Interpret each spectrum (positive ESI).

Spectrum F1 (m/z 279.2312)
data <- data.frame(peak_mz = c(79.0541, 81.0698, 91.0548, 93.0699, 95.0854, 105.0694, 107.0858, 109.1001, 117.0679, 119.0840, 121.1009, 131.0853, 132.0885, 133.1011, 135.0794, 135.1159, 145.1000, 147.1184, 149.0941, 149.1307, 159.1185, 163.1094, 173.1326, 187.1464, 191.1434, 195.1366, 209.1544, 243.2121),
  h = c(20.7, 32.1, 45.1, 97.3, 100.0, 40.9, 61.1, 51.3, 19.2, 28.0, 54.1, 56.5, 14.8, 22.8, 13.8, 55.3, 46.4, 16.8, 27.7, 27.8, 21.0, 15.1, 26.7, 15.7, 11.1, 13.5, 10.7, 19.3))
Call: Composition C18H31O2+; not identified further. tR 7.6 min.
Peaks: 79.0541 = C6H7+; 81.0698 = C6H9+ (loss of C12H22O2); 91.0548 = C7H7+ (loss of C11H24O2); 93.0699 = C7H9+ (loss of C11H22O2); 95.0854 = C7H11+ (loss of C11H20O2); 105.0694 = C8H9+ (loss of C10H22O2); 107.0858 = C8H11+ (loss of C10H20O2); 109.1001 = C8H13+ (loss of C10H18O2); 121.1009 = C9H13+ (loss of C9H18O2); 131.0853 = C10H11+ (loss of C8H20O2); 133.1011 = C10H13+ (loss of C8H18O2); 135.0794 = C9H11O+ (loss of C9H20O); 135.1159 = C10H15+ (loss of C8H16O2); 145.1000 = C11H13+ (loss of C7H18O2); 191.1434 = C13H19O+ (loss of C5H12O); 195.1366 = C12H19O2+ (loss of C6H12)

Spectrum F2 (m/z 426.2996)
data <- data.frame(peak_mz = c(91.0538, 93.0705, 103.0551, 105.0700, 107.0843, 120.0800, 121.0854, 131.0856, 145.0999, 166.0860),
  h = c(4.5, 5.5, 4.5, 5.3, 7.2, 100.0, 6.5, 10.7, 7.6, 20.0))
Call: C27H40NO3+; most likely C27H39NO3 as [M+H]+. No structure assigned. Likely class: Carboxylic acids and derivatives. tR 7.7 min.
Peaks: 91.0538 = C7H7+; 93.0705 = C7H9+; 105.0700 = C8H9+; 107.0843 = C8H11+; 120.0800 = C8H10N+; 131.0856 = C10H11+; 145.0999 = C11H13+; 166.0860 = C9H12NO2+

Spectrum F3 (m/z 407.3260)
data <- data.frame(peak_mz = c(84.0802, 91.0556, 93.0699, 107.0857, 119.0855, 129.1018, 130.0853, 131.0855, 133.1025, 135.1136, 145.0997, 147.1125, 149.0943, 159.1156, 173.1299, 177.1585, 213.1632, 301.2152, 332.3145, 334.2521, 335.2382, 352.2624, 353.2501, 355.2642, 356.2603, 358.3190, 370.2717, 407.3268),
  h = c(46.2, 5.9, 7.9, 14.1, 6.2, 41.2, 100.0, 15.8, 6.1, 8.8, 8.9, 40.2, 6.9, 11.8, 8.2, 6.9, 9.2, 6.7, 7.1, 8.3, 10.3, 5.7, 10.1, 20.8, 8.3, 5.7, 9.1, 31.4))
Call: Level 3: C24H42N2O3 | [M+H]+ | FA 18:3 amide of lysine or isomer. (N-acyl amide). tR 5.7 min.
Peaks: 84.0802 = C5H10N+; 93.0699 = C7H9+; 107.0857 = C8H11+; 119.0855 = C9H11+; 129.1018 = C6H13N2O+; 130.0853 = C6H12NO2+; 131.0855 = C10H11+; 145.0997 = C11H13+; 147.1125 = C6H15N2O2+; 159.1156 = C12H15+; 177.1585 = C8H21N2O2+; 407.3268 = precursor

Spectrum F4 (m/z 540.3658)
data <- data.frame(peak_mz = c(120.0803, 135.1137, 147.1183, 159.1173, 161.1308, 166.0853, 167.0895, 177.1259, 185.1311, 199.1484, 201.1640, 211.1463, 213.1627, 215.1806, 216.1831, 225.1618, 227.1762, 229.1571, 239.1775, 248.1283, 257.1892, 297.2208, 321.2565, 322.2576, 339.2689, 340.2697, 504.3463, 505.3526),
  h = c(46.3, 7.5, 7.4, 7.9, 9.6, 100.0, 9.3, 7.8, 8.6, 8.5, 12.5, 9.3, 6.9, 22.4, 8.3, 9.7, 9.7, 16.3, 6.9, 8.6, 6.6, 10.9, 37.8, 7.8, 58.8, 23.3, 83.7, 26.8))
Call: Composition C33H50NO5+; not identified further. Likely class: Steroids and steroid derivatives. tR 6.2 min.
Peaks: 120.0803 = C8H10N+; 159.1173 = C12H15+; 166.0853 = C9H12NO2+; 177.1259 = C12H17O+; 185.1311 = C14H17+; 199.1484 = C15H19+; 201.1640 = C15H21+; 211.1463 = C16H19+; 213.1627 = C16H21+; 225.1618 = C17H21+; 229.1571 = C16H21O+; 239.1775 = C18H23+; 248.1283 = C14H18NO3+; 257.1892 = C18H25O+; 297.2208 = C21H29O+; 321.2565 = C24H33+; 339.2689 = C24H35O+; 504.3463 = C33H46NO3+ (loss of 2 H2O); 505.3526 = C33H47NO3+•

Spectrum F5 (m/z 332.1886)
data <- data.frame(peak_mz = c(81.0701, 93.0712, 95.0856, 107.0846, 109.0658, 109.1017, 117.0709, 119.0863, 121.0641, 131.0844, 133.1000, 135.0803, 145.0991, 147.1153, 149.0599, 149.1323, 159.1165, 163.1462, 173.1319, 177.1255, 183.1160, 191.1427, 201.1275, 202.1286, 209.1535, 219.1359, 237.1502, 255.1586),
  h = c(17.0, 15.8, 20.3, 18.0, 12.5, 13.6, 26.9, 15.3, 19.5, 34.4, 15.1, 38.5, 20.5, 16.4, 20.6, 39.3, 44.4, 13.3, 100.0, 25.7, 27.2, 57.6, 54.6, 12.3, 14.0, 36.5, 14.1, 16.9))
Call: Composition C16H30NO4S+; not identified further. tR 4.1 min.
Peaks: 81.0701 = C6H9+; 95.0856 = C7H11+; 107.0846 = C8H11+; 109.1017 = C8H13+; 121.0641 = C8H9O+; 131.0844 = C10H11+; 133.1000 = C10H13+ (loss of C6H17NO4S); 135.0803 = C9H11O+ (loss of C7H19NO3S); 147.1153 = C11H15+ (loss of C5H15NO4S); 149.0599 = C9H9O2+ (loss of C7H21NO2S); 149.1323 = C11H17+ (loss of C5H13NO4S); 159.1165 = C12H15+ (loss of C4H15NO4S); 173.1319 = C13H17+ (loss of C3H13NO4S); 183.1160 = C14H15+ (loss of C2H15NO4S); 191.1427 = C13H19O+ (loss of C3H11NO3S); 201.1275 = C14H17O+ (loss of C2H13NO3S); 209.1535 = C13H21O2+ (loss of C3H9NO2S); 219.1359 = C14H19O2+ (loss of C2H11NO2S); 237.1502 = C11H25O3S+ (loss of C5H5NO); 255.1586 = C14H23O4+ (loss of C2H7NS)

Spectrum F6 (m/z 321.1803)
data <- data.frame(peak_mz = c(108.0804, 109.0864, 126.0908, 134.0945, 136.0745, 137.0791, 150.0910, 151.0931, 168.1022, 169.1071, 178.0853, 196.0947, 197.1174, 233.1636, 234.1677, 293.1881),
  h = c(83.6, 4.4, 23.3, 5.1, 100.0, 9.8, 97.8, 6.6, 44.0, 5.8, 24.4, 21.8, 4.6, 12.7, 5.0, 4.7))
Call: C17H25N2O4+; most likely C17H24N2O4 as [M+H]+. No structure assigned. tR 4.0 min.
Peaks: 108.0804 = C7H10N+; 126.0908 = C7H12NO+ (loss of C10H13NO3); 136.0745 = C8H10NO+ (loss of C9H15NO3); 150.0910 = C9H12NO+ (loss of C8H13NO3); 168.1022 = C9H14NO2+ (loss of C8H11NO2); 178.0853 = C10H12NO2+ (loss of C7H13NO2); 197.1174 = C11H17O3+ (loss of C6H8N2O); 233.1636 = C14H21N2O+ (loss of C3H4O3)

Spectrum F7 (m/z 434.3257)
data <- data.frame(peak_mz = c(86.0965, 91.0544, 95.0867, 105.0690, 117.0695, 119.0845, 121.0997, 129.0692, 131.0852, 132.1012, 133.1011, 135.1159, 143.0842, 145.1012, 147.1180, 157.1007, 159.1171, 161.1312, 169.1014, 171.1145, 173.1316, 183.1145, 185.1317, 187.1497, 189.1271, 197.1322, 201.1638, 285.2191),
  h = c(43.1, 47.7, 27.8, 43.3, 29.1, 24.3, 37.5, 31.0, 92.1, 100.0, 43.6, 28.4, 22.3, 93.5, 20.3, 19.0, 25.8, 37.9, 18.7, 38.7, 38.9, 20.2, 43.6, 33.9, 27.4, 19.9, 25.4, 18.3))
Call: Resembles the [M+H]+ spectrum of FA 20:4 amide of leucine (m/z 418.3316); the precursor differs by +O. That gives C26H43NO4 ([M+H]+). Treat the relationship as a lead only. tR 6.5 min.
Peaks: 86.0965 = C5H12N+; 91.0544 = C7H7+; 105.0690 = C8H9+; 117.0695 = C9H9+; 119.0845 = C9H11+; 129.0692 = C10H9+; 131.0852 = C10H11+; 132.1012 = C6H14NO2+; 133.1011 = C10H13+; 135.1159 = C10H15+; 143.0842 = C11H11+; 145.1012 = C11H13+; 157.1007 = C12H13+; 159.1171 = C12H15+; 161.1312 = C12H17+; 173.1316 = C13H17+; 185.1317 = C14H17+; 189.1271 = C13H17O+; 201.1638 = C15H21+; 285.2191 = C20H29O+ (loss of C6H15NO3)

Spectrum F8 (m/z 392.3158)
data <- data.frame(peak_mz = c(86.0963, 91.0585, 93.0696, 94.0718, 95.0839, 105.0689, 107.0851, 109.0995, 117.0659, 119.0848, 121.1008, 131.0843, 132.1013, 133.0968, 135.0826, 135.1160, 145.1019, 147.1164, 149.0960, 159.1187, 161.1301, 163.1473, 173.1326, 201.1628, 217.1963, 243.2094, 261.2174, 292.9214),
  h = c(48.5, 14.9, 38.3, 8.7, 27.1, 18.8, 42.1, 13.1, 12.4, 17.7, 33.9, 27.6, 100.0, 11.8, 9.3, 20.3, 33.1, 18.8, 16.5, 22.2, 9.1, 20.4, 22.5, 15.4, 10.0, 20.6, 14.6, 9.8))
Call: Level 3: C24H41NO3 | [M+H]+ | FA 18:3 amide of leucine or isomer. Double-bond position and branching are not determined. Compound class: N-acyl amide. tR 7.7 min.
Peaks: 86.0963 = C5H12N+; 93.0696 = C7H9+; 105.0689 = C8H9+; 107.0851 = C8H11+; 119.0848 = C9H11+; 121.1008 = C9H13+; 131.0843 = C10H11+; 132.1013 = C6H14NO2+; 135.1160 = C10H15+; 147.1164 = C11H15+; 149.0960 = C10H13O+; 163.1473 = C12H19+; 173.1326 = C13H17+; 201.1628 = C15H21+ (loss of C9H21NO3); 243.2094 = C18H27+ (loss of C6H15NO3)

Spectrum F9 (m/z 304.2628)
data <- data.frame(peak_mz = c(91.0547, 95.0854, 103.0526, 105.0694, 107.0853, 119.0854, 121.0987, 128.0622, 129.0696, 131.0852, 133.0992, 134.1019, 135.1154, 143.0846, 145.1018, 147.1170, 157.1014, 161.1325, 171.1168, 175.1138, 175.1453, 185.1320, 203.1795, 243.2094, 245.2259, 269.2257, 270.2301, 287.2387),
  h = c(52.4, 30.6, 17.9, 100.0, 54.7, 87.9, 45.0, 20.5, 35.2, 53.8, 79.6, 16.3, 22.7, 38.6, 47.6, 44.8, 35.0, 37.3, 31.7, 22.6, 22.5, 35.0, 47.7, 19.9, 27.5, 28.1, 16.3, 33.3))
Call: Composition C20H34NO+; not identified further. tR 7.4 min.
Peaks: 91.0547 = C7H7+; 95.0854 = C7H11+; 105.0694 = C8H9+ (loss of C12H25NO); 107.0853 = C8H11+ (loss of C12H23NO); 119.0854 = C9H11+ (loss of C11H23NO); 128.0622 = C10H8+•; 129.0696 = C10H9+ (loss of C10H25NO); 131.0852 = C10H11+ (loss of C10H23NO); 135.1154 = C10H15+ (loss of C10H19NO); 143.0846 = C11H11+ (loss of C9H23NO); 147.1170 = C11H15+ (loss of C9H19NO); 157.1014 = C12H13+ (loss of C8H21NO); 161.1325 = C12H17+ (loss of C8H17NO); 203.1795 = C15H23+ (loss of C5H11NO); 243.2094 = C18H27+ (loss of C2H7NO); 245.2259 = C18H29+ (loss of C2H5NO); 269.2257 = C20H29+ (loss of H2O + NH3)

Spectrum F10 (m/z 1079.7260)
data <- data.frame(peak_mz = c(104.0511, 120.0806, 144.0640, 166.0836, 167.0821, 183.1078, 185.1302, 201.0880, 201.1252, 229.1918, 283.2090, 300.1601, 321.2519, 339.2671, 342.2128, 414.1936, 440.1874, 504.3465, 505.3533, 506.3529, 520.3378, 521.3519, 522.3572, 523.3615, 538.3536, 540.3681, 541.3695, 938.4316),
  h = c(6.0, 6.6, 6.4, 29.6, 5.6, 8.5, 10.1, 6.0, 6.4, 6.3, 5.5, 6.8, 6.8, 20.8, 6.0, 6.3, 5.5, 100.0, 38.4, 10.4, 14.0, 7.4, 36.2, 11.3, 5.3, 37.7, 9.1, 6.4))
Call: Composition C66H99N2O10+; not identified further. Likely class: Steroids and steroid derivatives. tR 6.3 min.
Peaks: 120.0806 = C8H10N+; 300.1601 = C18H22NO3+; 321.2519 = C19H33N2O2+; 339.2671 = C24H35O+; 342.2128 = C14H32NO8+; 504.3465 = C33H46NO3+

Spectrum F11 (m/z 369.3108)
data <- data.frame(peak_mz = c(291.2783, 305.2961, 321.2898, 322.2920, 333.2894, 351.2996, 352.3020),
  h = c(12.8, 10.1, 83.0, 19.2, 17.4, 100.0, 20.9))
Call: C21H41N2O3+; most likely C21H40N2O3 as [M+H]+. No structure assigned. tR 5.9 min.
Peaks: 291.2783 = C19H35N2+ (loss of C2H6O3); 305.2961 = C20H37N2+ (loss of CH2O2 + H2O); 321.2898 = C20H37N2O+ (loss of CH4O2); 333.2894 = C21H37N2O+ (loss of 2 H2O); 351.2996 = C21H39N2O2+ (loss of H2O)

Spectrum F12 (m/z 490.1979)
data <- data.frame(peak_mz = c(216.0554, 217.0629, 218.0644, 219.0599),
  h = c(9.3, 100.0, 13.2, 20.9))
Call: No confident match or formula. tR 6.4 min.

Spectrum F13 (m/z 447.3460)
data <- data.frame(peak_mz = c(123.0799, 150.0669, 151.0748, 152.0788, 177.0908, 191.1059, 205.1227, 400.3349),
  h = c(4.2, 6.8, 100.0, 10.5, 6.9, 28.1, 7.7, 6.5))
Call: Composition C28H47O4+; not identified further. Likely class: Prenol lipids. tR 8.3 min.
Peaks: 123.0799 = C8H11O+; 151.0748 = C9H11O2+; 177.0908 = C11H13O2+; 191.1059 = C12H15O2+; 205.1227 = C13H17O2+

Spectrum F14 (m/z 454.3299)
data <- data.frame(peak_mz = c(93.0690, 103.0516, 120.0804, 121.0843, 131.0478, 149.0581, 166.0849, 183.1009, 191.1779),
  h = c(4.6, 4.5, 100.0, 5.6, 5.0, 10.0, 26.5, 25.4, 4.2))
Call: Composition C29H44NO3+; not identified further. Likely class: Carboxylic acids and derivatives. tR 8.1 min.
Peaks: 93.0690 = C7H9+; 120.0804 = C8H10N+; 131.0478 = C9H7O+; 166.0849 = C9H12NO2+; 183.1009 = C10H15O3+; 191.1779 = C14H23+

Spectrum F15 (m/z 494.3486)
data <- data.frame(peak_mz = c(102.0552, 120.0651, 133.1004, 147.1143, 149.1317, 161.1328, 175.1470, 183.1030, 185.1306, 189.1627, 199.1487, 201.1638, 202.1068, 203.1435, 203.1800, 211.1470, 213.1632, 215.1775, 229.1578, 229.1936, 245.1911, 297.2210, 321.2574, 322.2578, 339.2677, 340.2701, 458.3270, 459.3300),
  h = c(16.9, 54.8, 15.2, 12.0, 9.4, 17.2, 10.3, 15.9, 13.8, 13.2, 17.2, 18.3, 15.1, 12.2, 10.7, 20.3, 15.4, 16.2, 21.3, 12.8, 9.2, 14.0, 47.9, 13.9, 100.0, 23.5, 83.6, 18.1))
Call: Putatively Thr-DCA (C28H47NO6, [M+H]+): CC(O)C(NC(=O)CCC(C)C1CCC2C3CCC4CC(O)CCC4(C)C3CC(O)C12C)C(=O)O The spectrum does not separate it from Thr-HDCA (CC(O)C(NC(=O)CCC(C)C1CCC2C3CC(O)C4CC(O)CCC4(C)C3CCC12C)C(=O)O). tR 5.3 min.
Peaks: 102.0552 = C4H8NO2+; 120.0651 = C4H10NO3+; 133.1004 = C10H13+; 149.1317 = C11H17+; 161.1328 = C12H17+; 175.1470 = C13H19+; 199.1487 = C15H19+; 201.1638 = C15H21+; 202.1068 = C9H16NO4+; 203.1435 = C14H19O+; 211.1470 = C16H19+; 213.1632 = C16H21+; 215.1775 = C16H23+; 229.1578 = C16H21O+; 229.1936 = C17H25+; 458.3270 = C28H44NO4+ (loss of 2 H2O)

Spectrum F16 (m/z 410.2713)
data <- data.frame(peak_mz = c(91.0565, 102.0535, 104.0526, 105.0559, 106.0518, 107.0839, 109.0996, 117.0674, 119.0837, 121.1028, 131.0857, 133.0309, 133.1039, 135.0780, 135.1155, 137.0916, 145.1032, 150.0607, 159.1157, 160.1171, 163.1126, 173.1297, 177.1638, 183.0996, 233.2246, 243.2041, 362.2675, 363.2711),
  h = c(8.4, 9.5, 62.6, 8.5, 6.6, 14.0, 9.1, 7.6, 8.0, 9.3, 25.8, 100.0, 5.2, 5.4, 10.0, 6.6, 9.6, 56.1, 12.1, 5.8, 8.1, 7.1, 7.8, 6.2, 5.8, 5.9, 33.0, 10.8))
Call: C23H40NO3S+; most likely C23H39NO3S as [M+H]+. No structure assigned. Likely class: Carboxylic acids and derivatives. tR 7.4 min.
Peaks: 91.0565 = C4H11S+; 104.0526 = C4H10NS+; 131.0857 = C10H11+; 133.0309 = C5H9O2S+; 133.1039 = C7H17S+; 135.1155 = C10H15+; 145.1032 = C8H17S+; 159.1157 = C12H15+; 177.1638 = C13H21+; 233.2246 = C17H29+ (loss of C6H11NO3S); 362.2675 = C22H36NO3+ (loss of CH4S)

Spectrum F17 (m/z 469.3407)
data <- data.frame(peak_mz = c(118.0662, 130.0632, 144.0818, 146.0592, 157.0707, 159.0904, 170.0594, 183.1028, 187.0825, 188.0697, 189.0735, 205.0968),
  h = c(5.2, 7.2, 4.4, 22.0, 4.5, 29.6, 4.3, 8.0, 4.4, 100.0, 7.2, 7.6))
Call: C29H45N2O3+; most likely C29H44N2O3 as [M+H]+. No structure assigned. Likely class: Carboxylic acids and derivatives. tR 8.1 min.
Peaks: 146.0592 = C9H8NO+; 159.0904 = C10H11N2+; 170.0594 = C11H8NO+; 188.0697 = C11H10NO2+; 205.0968 = C11H13N2O2+

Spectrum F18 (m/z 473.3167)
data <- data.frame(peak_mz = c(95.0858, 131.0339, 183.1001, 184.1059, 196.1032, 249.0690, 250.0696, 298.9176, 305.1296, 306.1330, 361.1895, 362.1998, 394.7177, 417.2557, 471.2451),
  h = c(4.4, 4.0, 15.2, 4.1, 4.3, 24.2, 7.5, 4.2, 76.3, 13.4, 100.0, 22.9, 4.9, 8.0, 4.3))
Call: C29H46O3P+; most likely C29H45O3P as [M+H]+. No structure assigned. Likely class: Benzene and substituted derivatives. tR 9.0 min.
Peaks: 95.0858 = C7H11+; 305.1296 = C17H22O3P+ (loss of C12H24); 361.1895 = C21H30O3P+ (loss of C8H16); 362.1998 = C21H31O3P+•; 417.2557 = C25H38O3P+ (loss of C4H8)
Ranked candidates for C29H45O3P [M+H]+: CC(C)(C)c1ccc(OP(C)(=O)Oc2ccc(C(C)(C)C)cc2C(C)(C)C)c(C(C)(C)C)c1, p=25%; bis(2,4-ditert-butylphenyl) methyl phosphite, COP(Oc1ccc(C(C)(C)C)cc1C(C)(C)C)Oc1ccc(C(C)(C)C)cc1C(C)(C)C, p=14%; Cc1cc(C(C)(C)C)c(OP(O)Oc2ccc(C(C)(C)C)cc2C(C)(C)C)c(C(C)(C)C)c1, p=11%; not listed, p=50%

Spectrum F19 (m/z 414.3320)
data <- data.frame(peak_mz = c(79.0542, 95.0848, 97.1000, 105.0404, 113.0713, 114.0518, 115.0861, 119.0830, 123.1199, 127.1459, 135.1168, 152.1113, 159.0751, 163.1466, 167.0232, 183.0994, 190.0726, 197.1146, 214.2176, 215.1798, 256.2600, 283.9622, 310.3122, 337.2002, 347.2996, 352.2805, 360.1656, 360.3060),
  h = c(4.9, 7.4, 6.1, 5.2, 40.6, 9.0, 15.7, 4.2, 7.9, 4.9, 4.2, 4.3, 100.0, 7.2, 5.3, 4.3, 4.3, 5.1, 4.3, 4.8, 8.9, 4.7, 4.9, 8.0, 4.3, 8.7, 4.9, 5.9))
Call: C22H44N3O4+; most likely C22H43N3O4 as [M+H]+. No structure assigned. Likely class: Carboxylic acids and derivatives. tR 6.8 min.
Peaks: 79.0542 = C6H7+; 95.0848 = C7H11+; 97.1000 = C7H13+; 113.0713 = C5H9N2O+; 115.0861 = C5H11N2O+; 135.1168 = C10H15+; 159.0751 = C6H11N2O3+; 163.1466 = C12H19+; 215.1798 = C16H23+ (loss of C6H21N3O4)
Ranked candidates for C22H43N3O4 [M+H]+: Citrulline-C16:0, CCCCCCCCCCCCCCCC(=O)NC(CCCNC(N)=O)C(=O)O (in silico), p=14%; not listed, p=86%

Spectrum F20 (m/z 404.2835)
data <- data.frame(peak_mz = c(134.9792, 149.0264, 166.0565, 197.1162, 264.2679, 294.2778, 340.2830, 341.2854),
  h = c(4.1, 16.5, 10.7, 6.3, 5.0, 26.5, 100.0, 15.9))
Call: Composition C21H42NO4S+; not identified further. Likely class: Carboxylic acids and derivatives. tR 6.9 min.
Peaks: 149.0264 = C5H9O3S+; 197.1162 = C11H17O3+; 264.2679 = C18H34N+ (loss of C3H8O4S); 294.2778 = C19H36NO+ (loss of C2H6O3S); 340.2830 = C20H38NO3+ (loss of CH4OS)

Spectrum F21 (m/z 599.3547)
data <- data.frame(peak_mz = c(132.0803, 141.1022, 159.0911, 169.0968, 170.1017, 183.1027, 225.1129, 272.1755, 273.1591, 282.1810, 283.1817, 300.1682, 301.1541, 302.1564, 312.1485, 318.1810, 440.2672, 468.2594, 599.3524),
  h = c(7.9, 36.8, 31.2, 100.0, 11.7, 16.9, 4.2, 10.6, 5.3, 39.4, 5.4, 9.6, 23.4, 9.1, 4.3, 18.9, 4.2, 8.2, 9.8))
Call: C31H47N6O6+; most likely C31H46N6O6 as [M+H]+. No structure assigned. Likely class: Polypeptides. tR 4.0 min.
Peaks: 132.0803 = C9H10N+; 141.1022 = C7H13N2O+; 159.0911 = C10H11N2+; 169.0968 = C8H13N2O2+; 183.1027 = C13H13N+•; 225.1129 = C13H13N4+; 272.1755 = C16H22N3O+; 273.1591 = C16H21N2O2+; 282.1810 = C14H24N3O3+; 301.1541 = C17H21N2O3+; 312.1485 = C21H18N3+; 318.1810 = C17H24N3O3+; 440.2672 = C29H34N3O+ (loss of C2H13N3O5); 468.2594 = C25H34N5O4+ (loss of C6H13NO2); 599.3524 = precursor

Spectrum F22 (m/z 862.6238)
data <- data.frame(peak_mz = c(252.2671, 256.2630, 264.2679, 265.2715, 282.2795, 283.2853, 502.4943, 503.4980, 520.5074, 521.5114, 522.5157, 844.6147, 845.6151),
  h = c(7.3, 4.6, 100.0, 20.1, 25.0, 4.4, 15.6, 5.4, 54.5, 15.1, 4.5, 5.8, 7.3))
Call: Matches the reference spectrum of Hex2Cer 18:1;O2/16:0: C46H87NO13, ion [M+H]+. Compound class: dihexosylceramide. tR 9.3 min.
Peaks: 252.2671 = C17H34N+; 256.2630 = C16H34NO+; 264.2679 = C18H34N+; 282.2795 = C18H36NO+; 520.5074 = C34H66NO2+; 844.6147 = C46H86NO12+ (loss of H2O)

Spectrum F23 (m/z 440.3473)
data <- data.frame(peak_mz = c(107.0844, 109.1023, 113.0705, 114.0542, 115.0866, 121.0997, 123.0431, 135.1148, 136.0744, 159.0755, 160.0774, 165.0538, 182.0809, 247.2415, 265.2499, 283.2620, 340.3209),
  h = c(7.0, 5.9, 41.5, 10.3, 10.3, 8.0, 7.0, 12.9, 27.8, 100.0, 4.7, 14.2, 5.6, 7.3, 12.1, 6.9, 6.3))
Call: C24H46N3O4+; most likely C24H45N3O4 as [M+H]+. No structure assigned. Likely class: Carboxylic acids and derivatives. tR 7.0 min.
Peaks: 107.0844 = C8H11+; 113.0705 = C5H9N2O+; 114.0542 = C5H8NO2+; 115.0866 = C5H11N2O+; 121.0997 = C9H13+; 123.0431 = C7H7O2+; 136.0744 = C8H10NO+; 159.0755 = C6H11N2O3+; 165.0538 = C9H9O3+; 182.0809 = C9H12NO3+; 247.2415 = C18H31+ (loss of C6H15N3O4); 283.2620 = C18H35O2+ (loss of C6H11N3O2); 340.3209 = C21H42NO2+ (loss of C3H4N2O2)

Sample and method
Sample origin: Mus musculus
Mass spectrometer: impact
Health: healthy
Method: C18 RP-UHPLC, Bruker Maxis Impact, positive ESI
Extract: methanol-water (1:1)
Material: caecum tissue
Data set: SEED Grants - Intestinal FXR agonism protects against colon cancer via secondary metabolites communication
